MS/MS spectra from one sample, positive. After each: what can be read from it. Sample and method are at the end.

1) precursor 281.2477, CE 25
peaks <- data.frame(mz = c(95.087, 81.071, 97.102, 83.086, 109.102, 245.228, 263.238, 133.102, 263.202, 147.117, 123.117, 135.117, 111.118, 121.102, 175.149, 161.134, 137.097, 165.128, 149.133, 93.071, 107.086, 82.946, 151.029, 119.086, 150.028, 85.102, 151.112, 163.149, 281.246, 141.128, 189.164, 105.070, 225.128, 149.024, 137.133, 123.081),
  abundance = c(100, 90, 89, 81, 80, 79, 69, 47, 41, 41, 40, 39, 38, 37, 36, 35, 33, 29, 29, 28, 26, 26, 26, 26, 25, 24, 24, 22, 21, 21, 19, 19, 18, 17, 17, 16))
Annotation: The ion is C18H33O2+. Likely class: Fatty Acyls. RT 847 s.
Assigned peaks: 81.071 C6H9+ | 83.086 C6H11+ | 85.102 C6H13+ | 93.071 C7H9+ | 95.087 C7H11+ | 97.102 C7H13+ | 105.070 C8H9+ | 107.086 C8H11+ | 109.102 C8H13+ | 111.118 C8H15+ | 119.086 C9H11+ | 123.081 C8H11O+ | 123.117 C9H15+ | 133.102 C10H13+ | 135.117 C10H15+ | 137.097 C9H13O+ | 137.133 C10H17+ | 141.128 C9H17O+ | 147.117 C11H15+ | 149.133 C11H17+ | 151.112 C10H15O+ | 163.149 C12H19+ | 165.128 C11H17O+ | 245.228 C18H29+ loss of 2 H2O | 263.238 C18H31O+ loss of H2O

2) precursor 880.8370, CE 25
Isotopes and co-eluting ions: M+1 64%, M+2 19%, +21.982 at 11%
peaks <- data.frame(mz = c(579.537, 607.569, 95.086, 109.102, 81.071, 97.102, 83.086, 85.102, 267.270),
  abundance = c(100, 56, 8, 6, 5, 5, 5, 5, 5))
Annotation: triacylglycerol; TG 52:0; C55H106O6; [M+NH4]+. RT 842 s.
Assigned peaks: 81.071 C6H9+ | 83.086 C6H11+ | 85.102 C6H13+ | 95.086 C7H11+ | 97.102 C7H13+ | 109.102 C8H13+ | 267.270 C18H35O+ | 607.569 C39H75O4+

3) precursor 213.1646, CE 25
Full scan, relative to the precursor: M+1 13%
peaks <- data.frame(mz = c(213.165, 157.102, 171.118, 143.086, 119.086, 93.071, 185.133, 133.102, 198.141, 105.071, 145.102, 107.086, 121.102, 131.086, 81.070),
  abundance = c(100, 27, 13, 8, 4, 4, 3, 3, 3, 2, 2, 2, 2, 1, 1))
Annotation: The ion is C16H21+. RT 850 s.
Assigned peaks: 81.070 C6H9+ | 93.071 C7H9+ | 105.071 C8H9+ | 107.086 C8H11+ | 119.086 C9H11+ loss of C7H10 | 131.086 C10H11+ loss of C6H10 | 133.102 C10H13+ loss of C6H8 | 143.086 C11H11+ loss of C5H10 | 145.102 C11H13+ loss of C5H8 | 157.102 C12H13+ loss of C4H8 | 171.118 C13H15+ loss of C3H6 | 185.133 C14H17+ loss of C2H4 | 213.165 C16H21+ (precursor)

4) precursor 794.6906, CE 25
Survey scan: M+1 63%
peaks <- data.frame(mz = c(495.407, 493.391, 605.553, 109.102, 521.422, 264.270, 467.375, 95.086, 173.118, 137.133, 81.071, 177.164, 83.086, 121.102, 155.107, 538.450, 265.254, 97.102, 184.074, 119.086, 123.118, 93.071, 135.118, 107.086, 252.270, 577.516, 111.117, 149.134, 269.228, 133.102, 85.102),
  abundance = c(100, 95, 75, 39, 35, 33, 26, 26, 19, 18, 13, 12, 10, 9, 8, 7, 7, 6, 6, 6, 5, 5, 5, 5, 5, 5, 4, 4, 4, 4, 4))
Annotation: The ion is C48H92NO7+. Likely class: Glycerolipids. RT 843 s.
Assigned peaks: 81.071 C6H9+ | 83.086 C6H11+ | 85.102 C6H13+ | 93.071 C7H9+ | 95.086 C7H11+ | 97.102 C7H13+ | 107.086 C8H11+ | 109.102 C8H13+ | 111.117 C8H15+ | 119.086 C9H11+ | 123.118 C9H15+ | 133.102 C10H13+ | 135.118 C10H15+ | 137.133 C10H17+ | 149.134 C11H17+ | 155.107 C9H15O2+ | 173.118 C9H17O3+ | 177.164 C13H21+ | 252.270 C17H34N+ | 264.270 C18H34N+ | 269.228 C20H29+ | 467.375 C28H51O5+ | 495.407 C30H55O5+ | 538.450 C32H60NO5+ | 605.553 C39H73O4+

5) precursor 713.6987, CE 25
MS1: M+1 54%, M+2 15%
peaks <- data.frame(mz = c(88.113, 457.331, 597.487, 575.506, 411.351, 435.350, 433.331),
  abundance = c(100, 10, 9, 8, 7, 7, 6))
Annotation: Unknown. RT 841 s.

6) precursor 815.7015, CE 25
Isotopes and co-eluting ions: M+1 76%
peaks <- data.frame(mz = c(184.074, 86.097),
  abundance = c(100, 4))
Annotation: [M+H]+ of SM 42:1;O2, C47H95N2O6P. RT 847 s.
Assigned peaks: 86.097 C5H12N+ | 184.074 C5H15NO4P+

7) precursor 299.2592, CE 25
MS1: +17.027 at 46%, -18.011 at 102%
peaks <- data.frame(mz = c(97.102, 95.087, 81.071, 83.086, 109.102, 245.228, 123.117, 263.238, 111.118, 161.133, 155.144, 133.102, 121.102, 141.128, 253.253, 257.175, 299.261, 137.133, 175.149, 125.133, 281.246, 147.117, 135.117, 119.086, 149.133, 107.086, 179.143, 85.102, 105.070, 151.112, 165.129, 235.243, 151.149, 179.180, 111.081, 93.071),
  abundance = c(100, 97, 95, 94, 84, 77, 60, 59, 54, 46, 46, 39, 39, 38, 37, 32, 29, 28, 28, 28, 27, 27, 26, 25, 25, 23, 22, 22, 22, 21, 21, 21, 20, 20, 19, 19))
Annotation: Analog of FA 18:2; mass difference +18.0106, +H2O. That gives C18H35O3+. Reads as water added: a hydrated form, or a less dehydrated ion of the same compound. The formula is firmer than the structure. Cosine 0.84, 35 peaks. RT 852 s.
Assigned peaks: 81.071 C6H9+ | 83.086 C6H11+ | 85.102 C6H13+ | 93.071 C7H9+ | 95.087 C7H11+ | 97.102 C7H13+ | 105.070 C8H9+ | 107.086 C8H11+ | 109.102 C8H13+ | 111.081 C7H11O+ | 111.118 C8H15+ | 119.086 C9H11+ | 123.117 C9H15+ | 125.133 C9H17+ | 133.102 C10H13+ | 135.117 C10H15+ | 137.133 C10H17+ | 141.128 C9H17O+ | 147.117 C11H15+ | 149.133 C11H17+ | 151.112 C10H15O+ | 151.149 C11H19+ | 155.144 C10H19O+ | 161.133 C12H17+ | 245.228 C18H29+ loss of 3 H2O | 263.238 C18H31O+ loss of 2 H2O | 299.261 C18H35O3+ (precursor)

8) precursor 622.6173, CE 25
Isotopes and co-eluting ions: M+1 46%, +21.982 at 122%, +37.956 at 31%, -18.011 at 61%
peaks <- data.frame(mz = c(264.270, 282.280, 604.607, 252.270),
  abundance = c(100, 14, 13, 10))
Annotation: ceramide; Cer 18:1;O2/22:0; C40H79NO3; [M+H]+. RT 843 s.
Assigned peaks: 252.270 C17H34N+ | 604.607 C40H78NO2+ loss of H2O

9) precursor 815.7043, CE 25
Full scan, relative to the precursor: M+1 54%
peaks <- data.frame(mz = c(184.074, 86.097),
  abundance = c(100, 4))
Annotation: Fragments are those of a sphingomyelin. Mass fits SM 42:1;O2, C47H95N2O6P, as [M+H]+. Sum composition; the individual chains are not resolved. RT 840 s.
Assigned peaks: 86.097 C5H12N+ | 184.074 C5H15NO4P+

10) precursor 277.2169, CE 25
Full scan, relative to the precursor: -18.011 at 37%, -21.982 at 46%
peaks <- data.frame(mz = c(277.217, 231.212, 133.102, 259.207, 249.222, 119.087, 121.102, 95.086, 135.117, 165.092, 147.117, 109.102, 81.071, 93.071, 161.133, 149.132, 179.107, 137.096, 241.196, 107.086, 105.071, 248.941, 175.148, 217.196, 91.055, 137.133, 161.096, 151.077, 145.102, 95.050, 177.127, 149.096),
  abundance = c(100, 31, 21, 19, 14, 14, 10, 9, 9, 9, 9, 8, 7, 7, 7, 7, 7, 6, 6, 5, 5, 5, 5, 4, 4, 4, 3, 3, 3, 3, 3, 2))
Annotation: The ion is C18H29O2+. RT 852 s.
Assigned peaks: 81.071 C6H9+ | 91.055 C7H7+ | 93.071 C7H9+ | 95.050 C6H7O+ | 95.086 C7H11+ | 105.071 C8H9+ | 107.086 C8H11+ | 109.102 C8H13+ | 119.087 C9H11+ | 133.102 C10H13+ | 135.117 C10H15+ | 137.096 C9H13O+ | 137.133 C10H17+ | 145.102 C11H13+ | 151.077 C9H11O2+ | 161.096 C11H13O+ | 161.133 C12H17+ | 165.092 C10H13O2+ | 217.196 C16H25+ loss of C2H4O2 | 231.212 C17H27+ loss of CH2O2 | 259.207 C18H27O+ loss of H2O | 277.217 C18H29O2+ (precursor)

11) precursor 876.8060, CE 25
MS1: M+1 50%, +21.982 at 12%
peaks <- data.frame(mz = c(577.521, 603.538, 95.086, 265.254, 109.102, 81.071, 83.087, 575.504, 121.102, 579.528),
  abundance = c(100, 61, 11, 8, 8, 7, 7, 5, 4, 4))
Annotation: triacylglycerol; TG 52:2; C55H102O6; [M+NH4]+. RT 843 s.
Assigned peaks: 81.071 C6H9+ | 83.087 C6H11+ | 95.086 C7H11+ | 109.102 C8H13+ | 265.254 C18H33O+ | 577.521 C37H69O4+ | 603.538 C39H71O4+

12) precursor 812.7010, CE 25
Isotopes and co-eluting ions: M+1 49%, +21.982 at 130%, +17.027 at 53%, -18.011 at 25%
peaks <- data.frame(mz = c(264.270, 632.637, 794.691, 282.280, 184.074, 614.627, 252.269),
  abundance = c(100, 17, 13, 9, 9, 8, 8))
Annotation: [M+H]+ of HexCer 18:1;O2/24:0, C48H93NO8 (rule-based lipid annotation). Double-bond positions are not determined. RT 840 s.
Assigned peaks: 614.627 C42H80NO+ | 632.637 C42H82NO2+ | 794.691 C48H92NO7+ loss of H2O

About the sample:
Mass spectrometer: Thermo Q Exactive Plus Orbitrap
Run type: pooled QC
Method: positive mode, reversed phase C18
This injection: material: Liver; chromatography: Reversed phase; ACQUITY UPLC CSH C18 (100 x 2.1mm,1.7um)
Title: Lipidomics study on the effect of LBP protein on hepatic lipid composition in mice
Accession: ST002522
